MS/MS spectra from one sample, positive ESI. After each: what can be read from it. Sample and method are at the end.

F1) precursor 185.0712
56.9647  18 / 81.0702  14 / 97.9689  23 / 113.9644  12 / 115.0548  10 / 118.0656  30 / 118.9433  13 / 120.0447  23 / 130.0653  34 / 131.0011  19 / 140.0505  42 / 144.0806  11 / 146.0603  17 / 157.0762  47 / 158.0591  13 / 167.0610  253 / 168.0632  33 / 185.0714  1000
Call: Likely formula C11H8N2O ([M+H]+, ion C11H9N2O+). It comes off at 12.2 min.
Peak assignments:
185.0714 = C11H9N2O+ precursor
167.0610 = C11H7N2+ (H2O lost)
157.0762 = C10H9N2+ (CO lost)
146.0603 = C9H8NO+ (C2HN lost)
140.0505 = C10H6N+ (CH3NO lost)
130.0653 = C9H8N+ (C2HNO lost)
120.0447 = C7H6NO+ (C4H3N lost)
118.0656 = C8H8N+ (C3HNO lost)
115.0548 = C9H7+ (C2H2N2O lost)

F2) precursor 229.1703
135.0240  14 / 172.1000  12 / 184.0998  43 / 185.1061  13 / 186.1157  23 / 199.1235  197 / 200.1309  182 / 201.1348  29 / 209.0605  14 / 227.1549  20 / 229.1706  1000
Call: Likely formula C15H20N2 ([M+H]+, ion C15H21N2+). Class: Quinolines and derivatives. It comes off at 12.3 min.
Chance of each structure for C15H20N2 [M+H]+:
GNF-Pf-3651, CCCc1c(CC)c(=N)c2ccccc2n1C: 35%
none of these: 65%
Peak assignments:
229.1706 = C15H21N2+ precursor
200.1309 = C13H16N2+•
199.1235 = C13H15N2+ (C2H6 lost)
186.1157 = C12H14N2+•

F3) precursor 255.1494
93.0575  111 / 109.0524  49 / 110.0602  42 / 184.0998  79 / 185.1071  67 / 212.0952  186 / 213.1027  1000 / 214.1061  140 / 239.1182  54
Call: Composition C16H19N2O+; not identified further. It comes off at 12.4 min.
Peak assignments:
239.1182 = C15H15N2O+ (CH4 lost)
213.1027 = C13H13N2O+ (C3H6 lost)
212.0952 = C13H12N2O+•
185.1071 = C12H13N2+ (C4H6O lost)
110.0602 = C6H8NO+
93.0575 = C6H7N+•

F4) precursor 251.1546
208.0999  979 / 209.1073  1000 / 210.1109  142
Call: Likely formula C17H18N2 ([M+H]+, ion C17H19N2+). Class: Indoles and derivatives. It comes off at 12.6 min.
Peak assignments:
209.1073 = C14H13N2+ (C3H6 lost)
208.0999 = C14H12N2+•

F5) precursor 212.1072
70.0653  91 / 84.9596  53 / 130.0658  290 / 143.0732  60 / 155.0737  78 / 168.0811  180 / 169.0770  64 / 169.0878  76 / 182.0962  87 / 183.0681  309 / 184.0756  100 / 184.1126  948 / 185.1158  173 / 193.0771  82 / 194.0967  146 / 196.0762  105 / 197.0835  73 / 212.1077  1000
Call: Composition C14H14NO+; not identified further. It comes off at 12.8 min.
Chance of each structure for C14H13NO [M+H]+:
2-ethylidene-4,9-dihydro-3H-carbazol-1-one, CC=C1CCc2c([nH]c3ccccc23)C1=O: 13%
1-ethyl-9H-carbazol-2-ol, CCc1c(O)ccc2c1[nH]c1ccccc12: 4%
none of these: 83%
Peak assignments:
212.1077 = C14H14NO+ precursor
196.0762 = C13H10NO+ (CH4 lost)
194.0967 = C14H12N+ (H2O lost)
184.1126 = C13H14N+ (CO lost)
184.0756 = C12H10NO+ (C2H4 lost)
183.0681 = C12H9NO+•
182.0962 = C13H12N+ (CH2O lost)
168.0811 = C12H10N+ (C2H4O lost)
130.0658 = C9H8N+ (C5H6O lost)
70.0653 = C4H8N+

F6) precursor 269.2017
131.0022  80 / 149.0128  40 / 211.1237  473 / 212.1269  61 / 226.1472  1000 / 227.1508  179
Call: Likely formula C18H24N2 ([M+H]+, ion C18H25N2+). It comes off at 12.8 min.
Chance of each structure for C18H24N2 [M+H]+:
4-N-phenyl-1-N,4-N-di(propan-2-yl)benzene-1,4-diamine, CC(C)Nc1ccc(N(c2ccccc2)C(C)C)cc1: 16%
N-propan-2-yl-4-[4-(propan-2-ylamino)phenyl]aniline, CC(C)Nc1ccc(-c2ccc(NC(C)C)cc2)cc1: 3%
none of these: 81%
Peak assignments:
226.1472 = C15H18N2+•
211.1237 = C14H15N2+ (C4H10 lost)

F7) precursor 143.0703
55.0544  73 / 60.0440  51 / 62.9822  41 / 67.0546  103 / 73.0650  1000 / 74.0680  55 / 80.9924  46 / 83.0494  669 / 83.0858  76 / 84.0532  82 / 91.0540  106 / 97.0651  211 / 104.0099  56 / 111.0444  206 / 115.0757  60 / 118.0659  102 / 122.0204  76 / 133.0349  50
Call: Composition C7H11O3+; not identified further. It comes off at 13.4 min.
Chance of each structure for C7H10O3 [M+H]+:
4-methoxy-5,5-dimethylfuran-2-one, COC1=CC(=O)OC1(C)C: 23%
5-methoxy-3,5-dimethylfuran-2-one, COC1(C)C=C(C)C(=O)O1: 3%
5-methoxy-4,5-dimethylfuran-2-one, COC1(C)OC(=O)C=C1C: 3%
none of these: 71%
Peak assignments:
115.0757 = C6H11O2+ (CO lost)
111.0444 = C6H7O2+ (CH4O lost)
97.0651 = C6H9O+ (CH2O2 lost)
83.0494 = C5H7O+ (C2H4O2 lost)
73.0650 = C4H9O+ (C3H2O2 lost)
67.0546 = C5H7+ (C2H4O3 lost)
55.0544 = C4H7+ (C3H4O3 lost)

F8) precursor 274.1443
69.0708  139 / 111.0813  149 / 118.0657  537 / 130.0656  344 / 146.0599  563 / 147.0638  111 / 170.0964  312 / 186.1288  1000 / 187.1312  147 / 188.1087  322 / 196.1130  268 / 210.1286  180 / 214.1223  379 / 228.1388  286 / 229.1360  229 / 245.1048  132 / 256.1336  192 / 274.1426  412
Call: Likely formula C16H19NO3 ([M+H]+, ion C16H20NO3+). It comes off at 13.5 min.
Peak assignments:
274.1426 = C16H20NO3+ precursor
256.1336 = C16H18NO2+ (H2O lost)
245.1048 = C14H15NO3+•
228.1388 = C15H18NO+ (CH2O2 lost)
214.1223 = C14H16NO+ (C2H4O2 lost)
210.1286 = C15H16N+ (CH2O2 + H2O lost)
196.1130 = C14H14N+ (C2H6O3 lost)
186.1288 = C13H16N+ (C3H4O3 lost)
170.0964 = C12H12N+
146.0599 = C9H8NO+
130.0656 = C9H8N+
118.0657 = C8H8N+
111.0813 = C7H11O+
69.0708 = C5H9+

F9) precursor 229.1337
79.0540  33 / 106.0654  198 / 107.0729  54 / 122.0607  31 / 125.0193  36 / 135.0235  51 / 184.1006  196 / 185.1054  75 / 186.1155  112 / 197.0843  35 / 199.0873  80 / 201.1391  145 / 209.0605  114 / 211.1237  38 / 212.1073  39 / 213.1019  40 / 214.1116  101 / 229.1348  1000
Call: Composition C14H17N2O+; not identified further. It comes off at 13.5 min.
Peak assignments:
229.1348 = C14H17N2O+ precursor
213.1019 = C13H13N2O+ (CH4 lost)
212.1073 = C14H14NO+ (NH3 lost)
211.1237 = C14H15N2+ (H2O lost)
201.1391 = C13H17N2+ (CO lost)
199.0873 = C12H11N2O+ (C2H6 lost)
197.0843 = C13H11NO+•
186.1155 = C12H14N2+•
184.1006 = C12H12N2+•
122.0607 = C7H8NO+
107.0729 = C7H9N+•
106.0654 = C7H8N+
79.0540 = C6H7+

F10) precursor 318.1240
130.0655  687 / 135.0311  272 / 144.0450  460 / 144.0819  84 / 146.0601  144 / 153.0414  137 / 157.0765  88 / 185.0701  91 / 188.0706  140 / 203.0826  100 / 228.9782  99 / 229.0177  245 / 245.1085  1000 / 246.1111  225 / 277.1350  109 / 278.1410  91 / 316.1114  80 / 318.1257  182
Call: Composition C19H16N3O2+; not identified further. It comes off at 13.7 min.
Peak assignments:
318.1257 = C19H16N3O2+ precursor
245.1085 = C17H13N2+ (C2H3NO2 lost)
203.0826 = C11H11N2O2+
188.0706 = C11H10NO2+
157.0765 = C10H9N2+
146.0601 = C9H8NO+
144.0819 = C10H10N+
144.0450 = C9H6NO+
135.0311 = C7H5NO2+•
130.0655 = C9H8N+

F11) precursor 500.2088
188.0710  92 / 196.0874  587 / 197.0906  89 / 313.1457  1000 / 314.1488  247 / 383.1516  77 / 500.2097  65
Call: Unknown. It comes off at 14.2 min.

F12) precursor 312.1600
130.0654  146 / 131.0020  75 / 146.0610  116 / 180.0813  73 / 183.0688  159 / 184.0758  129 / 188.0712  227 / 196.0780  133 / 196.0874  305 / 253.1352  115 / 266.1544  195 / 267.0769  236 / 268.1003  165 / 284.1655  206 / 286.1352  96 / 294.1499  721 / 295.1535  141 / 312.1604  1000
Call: Composition C19H22NO3+; not identified further. It comes off at 14.3 min.
Peak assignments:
312.1604 = C19H22NO3+ precursor
294.1499 = C19H20NO2+ (H2O lost)
284.1655 = C18H22NO2+ (CO lost)
266.1544 = C18H20NO+ (CH2O2 lost)
188.0712 = C11H10NO2+
184.0758 = C12H10NO+
183.0688 = C12H9NO+•
180.0813 = C13H10N+
146.0610 = C9H8NO+
130.0654 = C9H8N+

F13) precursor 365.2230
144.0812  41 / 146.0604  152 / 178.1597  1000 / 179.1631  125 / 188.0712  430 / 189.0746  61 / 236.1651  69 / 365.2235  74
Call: Composition C23H29N2O2+; not identified further. It comes off at 14.4 min.
Peak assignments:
365.2235 = C23H29N2O2+ precursor
236.1651 = C14H22NO2+
188.0712 = C11H10NO2+
178.1597 = C12H20N+
146.0604 = C9H8NO+
144.0812 = C10H10N+

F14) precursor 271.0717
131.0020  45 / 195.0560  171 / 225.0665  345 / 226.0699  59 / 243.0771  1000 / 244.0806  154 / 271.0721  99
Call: Likely formula C14H10N2O4 ([M+H]+, ion C14H11N2O4+). Class: Harmala alkaloids. It comes off at 14.8 min.
Chance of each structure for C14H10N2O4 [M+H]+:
O=C(O)c1cc2c([nH]c3ccccc32)c(C(=O)CO)n1 (in silico): 9%
COC(=O)c1cc2c([nH]c3ccccc32)c(C(=O)O)n1: 6%
1-methoxycarbonyl-9H-pyrido[3,4-b]indole-3-carboxylic acid, COC(=O)c1nc(C(=O)O)cc2c1[nH]c1ccccc12: 3%
none of these: 82%
Peak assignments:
271.0721 = C14H11N2O4+ precursor
243.0771 = C13H11N2O3+ (CO lost)
225.0665 = C13H9N2O2+ (CH2O2 lost)
195.0560 = C12H7N2O+ (C2H4O3 lost)

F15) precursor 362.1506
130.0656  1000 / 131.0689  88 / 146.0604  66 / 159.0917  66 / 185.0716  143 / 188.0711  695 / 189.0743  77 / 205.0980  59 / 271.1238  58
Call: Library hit: Indole-3-acetyl-L-tryptophan; C21H19N3O3; [M+H]+; c1ccc2[nH]cc(CC(O)=NC(Cc3c[nH]c4ccccc34)C(=O)O)c2c1. Compound class: Organic acids and derivatives / Carboxylic acids and derivatives. It comes off at 14.9 min.
Peak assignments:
271.1238 = C19H15N2+ (C2H5NO3 lost)
188.0711 = C11H10NO2+ (*C(Cc1c[nH]c2ccccc12)C(=O)O)
185.0716 = C11H9N2O+
159.0917 = C10H11N2+ tryptophan immonium
146.0604 = C9H8NO+
130.0656 = C9H8N+ indolylmethyl (quinolinium)

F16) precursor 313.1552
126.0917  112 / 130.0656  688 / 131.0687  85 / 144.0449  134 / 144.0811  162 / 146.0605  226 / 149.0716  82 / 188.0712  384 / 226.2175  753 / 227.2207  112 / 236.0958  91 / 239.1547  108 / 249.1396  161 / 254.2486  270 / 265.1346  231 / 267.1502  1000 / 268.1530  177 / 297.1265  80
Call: Likely formula C18H20N2O3 ([M+H]+, ion C18H21N2O3+). It comes off at 15.2 min.
Peak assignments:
267.1502 = C17H19N2O+ (CH2O2 lost)
265.1346 = C17H17N2O+ (CH4O2 lost)
249.1396 = C17H17N2+ (CH2O2 + H2O lost)
239.1547 = C16H19N2+ (C2H2O3 lost)
188.0712 = C11H10NO2+
149.0716 = C8H9N2O+
146.0605 = C9H8NO+
144.0811 = C10H10N+
144.0449 = C9H6NO+
130.0656 = C9H8N+
126.0917 = C7H12NO+

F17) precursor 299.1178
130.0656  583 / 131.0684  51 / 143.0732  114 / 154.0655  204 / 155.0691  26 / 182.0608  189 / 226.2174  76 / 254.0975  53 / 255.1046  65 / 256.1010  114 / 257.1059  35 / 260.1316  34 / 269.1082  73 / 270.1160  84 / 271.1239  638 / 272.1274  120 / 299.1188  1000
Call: Likely formula C20H14N2O ([M+H]+, ion C20H15N2O+). Class: Indoles and derivatives. It comes off at 15.5 min.
Chance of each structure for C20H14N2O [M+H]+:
O=C1Cc2c([nH]c3ccccc23)C=Cc2c1[nH]c1ccccc21 (in silico): 9%
O=C1C(=Cc2c[nH]c3ccccc23)Cc2c1[nH]c1ccccc21 (in silico): 3%
none of these: 88%
Peak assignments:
299.1188 = C20H15N2O+ precursor
271.1239 = C19H15N2+ (CO lost)
270.1160 = C19H14N2+•
269.1082 = C19H13N2+ (CH2O lost)
256.1010 = C18H12N2+•
255.1046 = C19H13N+•
254.0975 = C19H12N+ (CH3NO lost)
182.0608 = C12H8NO+
154.0655 = C11H8N+
143.0732 = C10H9N+•
130.0656 = C9H8N+

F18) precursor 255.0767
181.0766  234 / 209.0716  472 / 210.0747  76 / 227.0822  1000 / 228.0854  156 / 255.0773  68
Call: Likely formula C14H10N2O3 ([M+H]+, ion C14H11N2O3+). It comes off at 15.6 min.
Chance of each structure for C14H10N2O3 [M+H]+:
9H-Pyrido(3,4-b)indole-3-carboxylic acid, 1-acetyl-, CC(=O)c1nc(C(=O)O)cc2c1[nH]c1ccccc12: 15%
O=C(O)c1cc2c([nH]c3ccccc32)c(C=CO)n1 (in silico): 10%
none of these: 75%
Peak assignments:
255.0773 = C14H11N2O3+ precursor
227.0822 = C13H11N2O2+ (CO lost)
209.0716 = C13H9N2O+ (CH2O2 lost)
181.0766 = C12H9N2+ (C2H2O3 lost)

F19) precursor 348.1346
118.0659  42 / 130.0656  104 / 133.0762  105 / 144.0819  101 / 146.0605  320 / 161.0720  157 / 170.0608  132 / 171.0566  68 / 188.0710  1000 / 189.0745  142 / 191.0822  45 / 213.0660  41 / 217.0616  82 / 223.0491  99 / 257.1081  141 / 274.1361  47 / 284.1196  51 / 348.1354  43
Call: Likely formula C20H17N3O3 ([M+H]+, ion C20H18N3O3+). It comes off at 15.8 min.
Peak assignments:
348.1354 = C20H18N3O3+ precursor
284.1196 = C19H14N3+ (CH2O2 + H2O lost)
257.1081 = C18H13N2+ (C2H5NO3 lost)
217.0616 = C11H9N2O3+
213.0660 = C12H9N2O2+
191.0822 = C10H11N2O2+
188.0710 = C11H10NO2+
171.0566 = C10H7N2O+
170.0608 = C11H8NO+
161.0720 = C9H9N2O+
146.0605 = C9H8NO+
144.0819 = C10H10N+
133.0762 = C8H9N2+
130.0656 = C9H8N+
118.0659 = C8H8N+

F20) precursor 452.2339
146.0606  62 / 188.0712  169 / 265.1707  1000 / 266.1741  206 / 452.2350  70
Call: Unknown. It comes off at 15.9 min.

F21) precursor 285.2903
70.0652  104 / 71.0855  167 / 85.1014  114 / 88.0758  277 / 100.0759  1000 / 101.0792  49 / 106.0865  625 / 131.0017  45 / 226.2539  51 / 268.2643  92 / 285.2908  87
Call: Likely formula C17H36N2O ([M+H]+, ion C17H37N2O+). Class: Carboxylic acids and derivatives. It comes off at 16.1 min.
Chance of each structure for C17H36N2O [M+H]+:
CCCCCCCCCCCCNCCCNC(C)=O (in silico): 21%
CCCCCCCCCCCNCCCCNC(C)=O: 7%
none of these: 72%
Peak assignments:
285.2908 = C17H37N2O+ precursor
268.2643 = C17H34NO+ (NH3 lost)
226.2539 = C15H32N+ (C2H5NO lost)
100.0759 = C5H10NO+
88.0758 = C4H10NO+
85.1014 = C6H13+
71.0855 = C5H11+
70.0652 = C4H8N+

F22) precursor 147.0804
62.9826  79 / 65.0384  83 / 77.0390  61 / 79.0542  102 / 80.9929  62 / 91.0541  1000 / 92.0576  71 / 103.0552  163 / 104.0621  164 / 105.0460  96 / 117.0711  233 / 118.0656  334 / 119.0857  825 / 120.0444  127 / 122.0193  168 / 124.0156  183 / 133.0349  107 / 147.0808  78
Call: Composition C10H11O+; not identified further. It comes off at 16.3 min.
Peak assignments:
147.0808 = C10H11O+ precursor
119.0857 = C9H11+ (CO lost)
117.0711 = C9H9+ (CH2O lost)
104.0621 = C8H8+•
103.0552 = C8H7+ (C2H4O lost)
91.0541 = C7H7+ (C3H4O lost)
79.0542 = C6H7+ (C4H4O lost)
77.0390 = C6H5+ (C4H6O lost)
65.0384 = C5H5+ (C5H6O lost)

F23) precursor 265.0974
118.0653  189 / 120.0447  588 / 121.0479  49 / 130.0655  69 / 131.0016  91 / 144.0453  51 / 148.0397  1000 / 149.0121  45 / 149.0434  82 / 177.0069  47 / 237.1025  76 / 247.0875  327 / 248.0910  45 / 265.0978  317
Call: Likely formula C16H12N2O2 ([M+H]+, ion C16H13N2O2+). It comes off at 16.5 min.
Chance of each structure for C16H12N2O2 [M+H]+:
O=C1Nc2ccccc2C(=O)N2c3ccccc3CC12: 45%
2-hydroxy-2-(1H-indol-3-yl)-1H-indol-3-one, O=C1c2ccccc2NC1(O)c1c[nH]c2ccccc12: 4%
none of these: 51%
Peak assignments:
265.0978 = C16H13N2O2+ precursor
247.0875 = C16H11N2O+ (H2O lost)
237.1025 = C15H13N2O+ (CO lost)
148.0397 = C8H6NO2+
144.0453 = C9H6NO+
130.0655 = C9H8N+
120.0447 = C7H6NO+
118.0653 = C8H8N+

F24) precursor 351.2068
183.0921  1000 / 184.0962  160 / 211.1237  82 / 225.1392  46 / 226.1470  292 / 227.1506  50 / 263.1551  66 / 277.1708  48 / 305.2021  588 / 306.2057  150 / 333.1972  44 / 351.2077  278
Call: Likely formula C22H26N2O2 ([M+H]+, ion C22H27N2O2+). It comes off at 16.5 min.
Peak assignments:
351.2077 = C22H27N2O2+ precursor
333.1972 = C22H25N2O+ (H2O lost)
305.2021 = C21H25N2+ (CH2O2 lost)
277.1708 = C19H21N2+ (C3H6O2 lost)
263.1551 = C18H19N2+ (C4H8O2 lost)
226.1470 = C15H18N2+•
225.1392 = C15H17N2+
211.1237 = C14H15N2+
183.0921 = C12H11N2+

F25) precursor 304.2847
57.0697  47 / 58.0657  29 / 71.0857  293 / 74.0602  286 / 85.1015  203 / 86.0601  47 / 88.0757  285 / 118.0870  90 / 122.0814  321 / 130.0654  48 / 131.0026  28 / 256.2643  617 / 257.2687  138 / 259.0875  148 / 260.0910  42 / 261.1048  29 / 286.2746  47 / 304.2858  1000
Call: Composition C17H38NO3+; not identified further. It comes off at 16.5 min.
Peak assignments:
304.2858 = C17H38NO3+ precursor
286.2746 = C17H36NO2+ (H2O lost)
256.2643 = C16H34NO+ (CH4O2 lost)
122.0814 = C4H12NO3+
118.0870 = C5H12NO2+
88.0757 = C4H10NO+
86.0601 = C4H8NO+
85.1015 = C6H13+
74.0602 = C3H8NO+
71.0857 = C5H11+
58.0657 = C3H8N+
57.0697 = C4H9+

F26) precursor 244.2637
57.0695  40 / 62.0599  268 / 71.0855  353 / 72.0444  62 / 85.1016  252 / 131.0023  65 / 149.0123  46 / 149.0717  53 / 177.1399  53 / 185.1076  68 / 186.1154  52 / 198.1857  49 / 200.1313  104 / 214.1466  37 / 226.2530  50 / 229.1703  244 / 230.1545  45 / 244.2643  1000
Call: Composition C15H34NO+; not identified further. It comes off at 16.6 min.
Peak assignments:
244.2643 = C15H34NO+ precursor
226.2530 = C15H32N+ (H2O lost)
85.1016 = C6H13+
71.0855 = C5H11+
62.0599 = C2H8NO+
57.0695 = C4H9+

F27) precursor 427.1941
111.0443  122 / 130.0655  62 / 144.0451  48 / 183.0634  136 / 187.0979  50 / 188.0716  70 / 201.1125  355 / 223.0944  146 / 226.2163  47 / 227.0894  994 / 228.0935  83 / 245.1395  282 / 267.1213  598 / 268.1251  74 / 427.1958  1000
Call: Likely formula C19H32O9 ([M+Na]+, ion C19H32NaO9+). It comes off at 16.6 min.
Peak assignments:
427.1958 = C19H32NaO9+ precursor
267.1213 = C12H20NaO5+
245.1395 = C12H21O5+
227.0894 = C9H16NaO5+
223.0944 = C10H16NaO4+
201.1125 = C10H17O4+
183.0634 = C7H12NaO4+
111.0443 = C6H7O2+

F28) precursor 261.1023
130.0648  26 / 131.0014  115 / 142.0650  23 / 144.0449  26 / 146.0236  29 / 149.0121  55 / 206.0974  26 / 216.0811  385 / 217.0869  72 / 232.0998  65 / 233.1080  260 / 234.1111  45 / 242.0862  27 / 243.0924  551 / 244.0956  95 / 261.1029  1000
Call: Likely formula C17H12N2O ([M+H]+, ion C17H13N2O+). Class: Indoles and derivatives. It comes off at 16.7 min.
Peak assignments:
261.1029 = C17H13N2O+ precursor
243.0924 = C17H11N2+ (H2O lost)
233.1080 = C16H13N2+ (CO lost)
232.0998 = C16H12N2+•
216.0811 = C16H10N+ (CH3NO lost)
206.0974 = C15H12N+ (C2HNO lost)
144.0449 = C9H6NO+
142.0650 = C10H8N+
130.0648 = C9H8N+

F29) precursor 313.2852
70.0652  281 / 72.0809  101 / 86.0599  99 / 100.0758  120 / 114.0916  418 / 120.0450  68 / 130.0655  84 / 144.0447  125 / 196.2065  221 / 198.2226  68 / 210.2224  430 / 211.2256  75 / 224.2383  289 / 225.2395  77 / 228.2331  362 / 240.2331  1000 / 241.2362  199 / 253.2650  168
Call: Level 4: C18H36N2O2 | [M+H]+. It comes off at 16.8 min.
Peak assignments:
253.2650 = C16H33N2+ (C2H4O2 lost)
240.2331 = C15H30NO+ (C3H7NO lost)
228.2331 = C14H30NO+ (C4H7NO lost)
224.2383 = C15H30N+ (C3H7NO2 lost)
210.2224 = C14H28N+
198.2226 = C13H28N+
196.2065 = C13H26N+
114.0916 = C6H12NO+
100.0758 = C5H10NO+
86.0599 = C4H8NO+
72.0809 = C4H10N+
70.0652 = C4H8N+

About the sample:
Instrument: maXis
Preparation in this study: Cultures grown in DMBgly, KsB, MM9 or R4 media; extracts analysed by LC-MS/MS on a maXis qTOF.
Medium: DMBgly
Run type: medium control
Title: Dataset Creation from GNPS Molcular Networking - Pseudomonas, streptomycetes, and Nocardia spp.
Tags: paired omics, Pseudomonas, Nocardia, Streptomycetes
